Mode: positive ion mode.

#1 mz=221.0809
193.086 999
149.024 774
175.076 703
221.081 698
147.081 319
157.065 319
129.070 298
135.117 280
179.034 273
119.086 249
Ion formula C12H13O4+; adduct and structure open. Collision energy 27.5.
Peaks: 221.081 precursor; 193.086 C11H13O3+; 179.034 C9H7O4+; 175.076 C11H11O2+; 157.065 C11H9O+; 149.024 C8H5O3+; 147.081 C10H11O+; 129.070 C10H9+; 119.086 C9H11+

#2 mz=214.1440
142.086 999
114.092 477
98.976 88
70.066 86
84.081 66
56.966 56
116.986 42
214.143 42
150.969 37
C11H20NO3+; most likely C11H19NO3 as [M+H]+. No structure assigned. Likely class: Carboxylic acids and derivatives. Collision energy 27.5.
Peaks: 214.143 precursor; 142.086 C7H12NO2+; 114.092 C6H12NO+; 84.081 C5H10N+; 70.066 C4H8N+

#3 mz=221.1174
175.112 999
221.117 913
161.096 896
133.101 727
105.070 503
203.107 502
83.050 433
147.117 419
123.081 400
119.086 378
Ion formula C13H17O3+; adduct and structure open. Collision energy 27.5.
Peaks: 221.117 precursor; 203.107 C13H15O2+; 175.112 C12H15O+; 161.096 C11H13O+; 147.117 C11H15+; 133.101 C10H13+; 123.081 C8H11O+; 119.086 C9H11+; 105.070 C8H9+; 83.050 C5H7O+
Structure candidates, most likely first: CC12CCC(=O)C(CCC(=O)O)C1CCC2=O as [M+H-H2O]+ 0.07; CC(=O)C=CC12OC1(C)C=CC(=O)C2(C)C as [M+H]+ 0.05; something else 0.88

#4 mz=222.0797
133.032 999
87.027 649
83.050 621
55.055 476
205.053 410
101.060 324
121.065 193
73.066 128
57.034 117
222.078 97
Ion formula C8H16NO4S+; adduct and structure open. Likely class: Carboxylic acids and derivatives. Collision energy 27.5.
Peaks: 222.078 precursor; 205.053 C8H13O4S+; 133.032 C5H9O2S+; 121.065 C8H9O+; 101.060 C5H9O2+; 87.027 C4H7S+; 83.050 C5H7O+; 73.066 C4H9O+; 57.034 C3H5O+; 55.055 C4H7+

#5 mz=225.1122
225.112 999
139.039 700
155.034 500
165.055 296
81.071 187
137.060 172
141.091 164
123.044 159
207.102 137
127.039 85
C12H17O4+; most likely C12H16O4 as [M+H]+. No structure assigned. Likely class: Organooxygen compounds. Collision energy 27.5.
Peaks: 225.112 precursor; 207.102 C12H15O3+; 165.055 C9H9O3+; 155.034 C7H7O4+; 141.091 C8H13O2+; 139.039 C7H7O3+; 137.060 C8H9O2+; 127.039 C6H7O3+; 123.044 C7H7O2+; 81.071 C6H9+
Structure candidates for C12H16O4 [M+H]+, most likely first: Pogostone, Cc1cc(O)c(C(=O)CCC(C)C)c(=O)o1 0.06; 2,4,6-trihydroxyphenylhexan-1-one, CCCCCC(=O)c1c(O)cc(O)cc1O 0.06; something else 0.88

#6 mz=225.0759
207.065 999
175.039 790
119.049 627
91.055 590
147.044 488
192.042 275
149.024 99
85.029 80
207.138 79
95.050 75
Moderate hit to Sinapic acid, COc1cc(C=CC(=O)O)cc(OC)c1O; C11H12O5 as [M+H]+. The formula is firmer than the structure. (Cinnamic acids and derivatives). Collision energy 27.5.
Peaks: 207.065 C11H11O4+; 192.042 C10H8O4+•; 175.039 C10H7O3+; 149.024 C8H5O3+; 147.044 C9H7O2+; 119.049 C8H7O+; 95.050 C6H7O+; 91.055 C7H7+

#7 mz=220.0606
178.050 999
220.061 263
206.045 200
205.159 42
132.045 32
C11H10NO4+; most likely C11H9NO4 as [M+H]+. No structure assigned. Collision energy 27.5.
Peaks: 220.061 precursor; 206.045 C10H8NO4+; 178.050 C9H8NO3+

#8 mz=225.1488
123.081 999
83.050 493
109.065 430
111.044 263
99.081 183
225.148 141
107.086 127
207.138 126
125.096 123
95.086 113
Ion formula C13H21O3+; adduct and structure open. Collision energy 27.5.
Peaks: 225.148 precursor; 207.138 C13H19O2+; 125.096 C8H13O+; 123.081 C8H11O+; 111.044 C6H7O2+; 109.065 C7H9O+; 107.086 C8H11+; 99.081 C6H11O+; 95.086 C7H11+; 83.050 C5H7O+

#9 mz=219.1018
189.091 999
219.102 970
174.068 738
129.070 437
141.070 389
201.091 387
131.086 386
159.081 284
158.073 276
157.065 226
Ion formula C13H15O3+; adduct and structure open. Collision energy 27.5.
Peaks: 219.102 precursor; 201.091 C13H13O2+; 189.091 C12H13O2+; 174.068 C11H10O2+•; 159.081 C11H11O+; 158.073 C11H10O+•; 157.065 C11H9O+; 141.070 C11H9+; 131.086 C10H11+; 129.070 C10H9+

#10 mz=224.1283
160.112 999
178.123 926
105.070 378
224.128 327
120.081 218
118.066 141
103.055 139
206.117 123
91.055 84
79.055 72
Ion formula C12H18NO3+; adduct and structure open. Likely class: Carboxylic acids and derivatives. Collision energy 27.5.
Peaks: 224.128 precursor; 206.117 C12H16NO2+; 178.123 C11H16NO+; 160.112 C11H14N+; 120.081 C8H10N+; 118.066 C8H8N+; 105.070 C8H9+; 103.055 C8H7+; 91.055 C7H7+; 79.055 C6H7+

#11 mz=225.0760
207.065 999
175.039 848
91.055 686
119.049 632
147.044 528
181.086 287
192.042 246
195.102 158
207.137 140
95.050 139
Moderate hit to Sinapic acid, COc1cc(C=CC(=O)O)cc(OC)c1O; C11H12O5 as [M+H]+. The formula is firmer than the structure. (Cinnamic acids and derivatives). Collision energy 27.5.
Peaks: 207.065 C11H11O4+; 192.042 C10H8O4+•; 181.086 C10H13O3+; 175.039 C10H7O3+; 147.044 C9H7O2+; 119.049 C8H7O+; 95.050 C6H7O+; 91.055 C7H7+

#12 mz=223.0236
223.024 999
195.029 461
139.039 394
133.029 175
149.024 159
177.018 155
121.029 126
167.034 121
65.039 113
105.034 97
Ion formula C10H7O6+; adduct and structure open. Collision energy 27.5.
Peaks: 223.024 precursor; 195.029 C9H7O5+; 177.018 C9H5O4+; 167.034 C8H7O4+; 149.024 C8H5O3+; 139.039 C7H7O3+; 133.029 C8H5O2+; 121.029 C7H5O2+; 105.034 C7H5O+

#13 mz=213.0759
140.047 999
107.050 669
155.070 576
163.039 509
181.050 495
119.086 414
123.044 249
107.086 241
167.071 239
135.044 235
Best formula C10H12O5 as [M+H]+; not identified further. Collision energy 27.5.
Peaks: 181.050 C9H9O4+; 167.071 C9H11O3+; 163.039 C9H7O3+; 155.070 C8H11O3+; 140.047 C7H8O3+•; 135.044 C8H7O2+; 123.044 C7H7O2+; 107.086 C8H11+; 107.050 C7H7O+

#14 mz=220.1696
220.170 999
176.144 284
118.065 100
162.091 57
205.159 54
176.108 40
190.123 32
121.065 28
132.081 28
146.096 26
C14H22NO+; most likely C14H21NO as [M+H]+. No structure assigned. Collision energy 27.5.
Peaks: 220.170 precursor; 190.123 C12H16NO+; 176.144 C12H18N+; 176.108 C11H14NO+; 162.091 C10H12NO+; 146.096 C10H12N+; 132.081 C9H10N+; 121.065 C8H9O+; 118.065 C8H8N+
Structure candidates for C14H21NO [M+H]+, most likely first: 4-(4-butylphenyl)morpholine, CCCCc1ccc(N2CCOCC2)cc1 0.14; 4-[4-(2-methylpropyl)phenyl]morpholine, CC(C)Cc1ccc(N2CCOCC2)cc1 0.05; 4-[3-(2-methylpropyl)phenyl]morpholine, CC(C)Cc1cccc(N2CCOCC2)c1 0.04; something else 0.77

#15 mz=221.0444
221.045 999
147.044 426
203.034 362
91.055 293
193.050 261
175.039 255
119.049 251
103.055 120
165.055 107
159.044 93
Ion formula C11H9O5+; adduct and structure open. Collision energy 27.5.
Peaks: 221.045 precursor; 203.034 C11H7O4+; 193.050 C10H9O4+; 175.039 C10H7O3+; 165.055 C9H9O3+; 159.044 C10H7O2+; 147.044 C9H7O2+; 119.049 C8H7O+; 103.055 C8H7+; 91.055 C7H7+

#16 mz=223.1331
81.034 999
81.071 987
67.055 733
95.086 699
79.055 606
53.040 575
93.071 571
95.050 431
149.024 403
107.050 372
Ion formula C13H19O3+; adduct and structure open. Collision energy 27.5.
Peaks: 107.050 C7H7O+; 95.086 C7H11+; 95.050 C6H7O+; 93.071 C7H9+; 81.071 C6H9+; 81.034 C5H5O+; 79.055 C6H7+; 67.055 C5H7+; 53.040 C4H5+

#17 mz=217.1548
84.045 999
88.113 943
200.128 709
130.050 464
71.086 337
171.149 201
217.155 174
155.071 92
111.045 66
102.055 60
C10H21N2O3+; most likely C10H20N2O3 as [M+H]+. No structure assigned. Likely class: Carboxylic acids and derivatives. Collision energy 27.5.
Peaks: 217.155 precursor; 200.128 C10H18NO3+; 171.149 C9H19N2O+; 130.050 C5H8NO3+; 111.045 C6H7O2+; 102.055 C4H8NO2+; 88.113 C5H14N+; 84.045 C4H6NO+; 71.086 C5H11+
Structure candidates for C10H20N2O3 [M+H]+, most likely first: 2-amino-5-oxo-5-(pentylamino)pentanoic acid, CCCCCNC(=O)CCC(N)C(=O)O 0.17; CC(C)CCNC(=O)CCC(N)C(=O)O (in silico) 0.08; 2-amino-5-(2-methylbutylamino)-5-oxopentanoic acid, CCC(C)CNC(=O)CCC(N)C(=O)O (in silico) 0.05; something else 0.70

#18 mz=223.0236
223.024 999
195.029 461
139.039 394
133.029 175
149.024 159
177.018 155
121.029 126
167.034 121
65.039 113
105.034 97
Ion formula C10H7O6+; adduct and structure open. Collision energy 27.5.
Peaks: 223.024 precursor; 195.029 C9H7O5+; 177.018 C9H5O4+; 167.034 C8H7O4+; 149.024 C8H5O3+; 139.039 C7H7O3+; 133.029 C8H5O2+; 121.029 C7H5O2+; 105.034 C7H5O+

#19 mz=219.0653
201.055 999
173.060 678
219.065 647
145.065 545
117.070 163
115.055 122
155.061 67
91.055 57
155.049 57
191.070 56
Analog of 8,9-epoxy-14-oxo-germacra-1,10E,4,5Z,7,11-trienolide (C=C1C(=O)OC2C=C(C)CCC=C(C=O)C3OC3C12); mass difference -42.0470, -C3H6. 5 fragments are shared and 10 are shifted. Likely C12H10O4, observed as [M+H]+. Treat the relationship as a lead only. Collision energy 27.5.
Peaks: 219.065 precursor; 201.055 C12H9O3+; 191.070 C11H11O3+; 173.060 C11H9O2+; 155.049 C11H7O+; 145.065 C10H9O+; 117.070 C9H9+

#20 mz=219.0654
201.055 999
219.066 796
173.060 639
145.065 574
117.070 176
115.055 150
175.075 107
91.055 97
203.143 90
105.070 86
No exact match. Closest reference: 8,9-epoxy-14-oxo-germacra-1,10E,4,5Z,7,11-trienolide, C=C1C(=O)OC2C=C(C)CCC=C(C=O)C3OC3C12 ([M+H]+ 261.1121), shifted by -42.0470 (-C3H6). (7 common, 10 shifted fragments) Formula C12H10O4, [M+H]+. The formula is firmer than the structure. Collision energy 27.5.
Peaks: 219.066 precursor; 201.055 C12H9O3+; 173.060 C11H9O2+; 145.065 C10H9O+; 117.070 C9H9+; 105.070 C8H9+

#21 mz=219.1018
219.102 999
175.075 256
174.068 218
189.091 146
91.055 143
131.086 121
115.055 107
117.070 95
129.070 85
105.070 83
Ion formula C13H15O3+; adduct and structure open. Collision energy 27.5.
Peaks: 219.102 precursor; 189.091 C12H13O2+; 175.075 C11H11O2+; 174.068 C11H10O2+•; 131.086 C10H11+; 129.070 C10H9+; 117.070 C9H9+; 115.055 C9H7+; 105.070 C8H9+; 91.055 C7H7+

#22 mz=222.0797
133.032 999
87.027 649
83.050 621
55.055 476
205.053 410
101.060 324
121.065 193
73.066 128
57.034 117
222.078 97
Ion formula C8H16NO4S+; adduct and structure open. Likely class: Carboxylic acids and derivatives. Collision energy 27.5.
Peaks: 222.078 precursor; 205.053 C8H13O4S+; 133.032 C5H9O2S+; 121.065 C8H9O+; 101.060 C5H9O2+; 87.027 C4H7S+; 83.050 C5H7O+; 73.066 C4H9O+; 57.034 C3H5O+; 55.055 C4H7+

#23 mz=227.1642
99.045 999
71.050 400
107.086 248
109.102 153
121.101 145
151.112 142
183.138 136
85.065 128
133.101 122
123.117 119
C13H23O3+; most likely C13H22O3 as [M+H]+. No structure assigned. Collision energy 27.5.
Peaks: 183.138 C11H19O2+; 151.112 C10H15O+; 133.101 C10H13+; 123.117 C9H15+; 121.101 C9H13+; 109.102 C8H13+; 107.086 C8H11+; 99.045 C5H7O2+; 85.065 C5H9O+; 71.050 C4H7O+

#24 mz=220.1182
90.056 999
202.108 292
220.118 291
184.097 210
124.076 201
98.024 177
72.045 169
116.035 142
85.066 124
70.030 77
[M+H]+, C9H17NO5, CC(C)(CO)C(O)C(=O)NCCC(=O)O, pantothenic acid [level 2] Stereochemistry is not determined. (Organooxygen compounds). Collision energy 27.5.
Peaks: 220.118 precursor; 202.108 C9H16NO4+; 184.097 C9H14NO3+; 124.076 C7H10NO+; 116.035 C4H6NO3+ (*C(=O)NCCC(=O)O); 98.024 C4H4NO2+; 90.056 C3H8NO2+; 85.066 C5H9O+; 72.045 C3H6NO+; 70.030 C3H4NO+

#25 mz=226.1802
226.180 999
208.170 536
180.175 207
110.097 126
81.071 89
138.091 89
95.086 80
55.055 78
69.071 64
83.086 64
Ion formula C13H24NO2+; adduct and structure open. Collision energy 27.5.
Peaks: 226.180 precursor; 208.170 C13H22NO+; 180.175 C12H22N+; 138.091 C8H12NO+; 110.097 C7H12N+; 95.086 C7H11+; 83.086 C6H11+; 81.071 C6H9+; 69.071 C5H9+; 55.055 C4H7+

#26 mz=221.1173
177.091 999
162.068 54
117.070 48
Ion formula C13H17O3+; adduct and structure open. Collision energy 27.5.
Peaks: 177.091 C11H13O2+; 117.070 C9H9+

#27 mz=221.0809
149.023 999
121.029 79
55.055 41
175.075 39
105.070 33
Ion formula C12H13O4+; adduct and structure open. Collision energy 27.5.
Peaks: 149.023 C8H5O3+; 121.029 C7H5O2+; 55.055 C4H7+

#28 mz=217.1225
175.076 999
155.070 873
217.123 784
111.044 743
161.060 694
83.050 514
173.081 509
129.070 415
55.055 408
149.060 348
Ion formula C14H17O2+; adduct and structure open. Collision energy 27.5.
Peaks: 217.123 precursor; 175.076 C11H11O2+; 161.060 C10H9O2+; 149.060 C9H9O2+; 129.070 C10H9+; 111.044 C6H7O2+; 83.050 C5H7O+; 55.055 C4H7+

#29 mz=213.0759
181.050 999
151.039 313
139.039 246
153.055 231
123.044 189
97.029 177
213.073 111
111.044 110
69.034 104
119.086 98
C10H13O5+; most likely C10H12O5 as [M+H]+. No structure assigned. Collision energy 27.5.
Peaks: 181.050 C9H9O4+; 153.055 C8H9O3+; 151.039 C8H7O3+; 139.039 C7H7O3+; 123.044 C7H7O2+; 111.044 C6H7O2+; 97.029 C5H5O2+; 69.034 C4H5O+
Structure candidates for C10H12O5 [M+H]+, most likely first: 1-[2,4-dihydroxy-6-(methoxymethoxy)phenyl]ethanone, COCOc1cc(O)cc(O)c1C(C)=O 0.21; 1-[2,6-dihydroxy-4-(methoxymethoxy)phenyl]ethanone, COCOc1cc(O)c(C(C)=O)c(O)c1 0.04; COCOc1cc(OC)cc(O)c1C=O 0.03; something else 0.72

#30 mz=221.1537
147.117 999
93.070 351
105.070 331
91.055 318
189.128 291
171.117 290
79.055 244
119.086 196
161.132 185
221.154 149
Ion formula C14H21O2+; adduct and structure open. Collision energy 27.5.
Peaks: 221.154 precursor; 189.128 C13H17O+; 171.117 C13H15+; 161.132 C12H17+; 147.117 C11H15+; 119.086 C9H11+; 105.070 C8H9+; 93.070 C7H9+; 91.055 C7H7+; 79.055 C6H7+

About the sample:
Study organism: Calliandra haematocephala
MS platform: Q Exactive
Title: Reference metabolome of Calliandra haematocephala, several tissues, redundant spectra removed
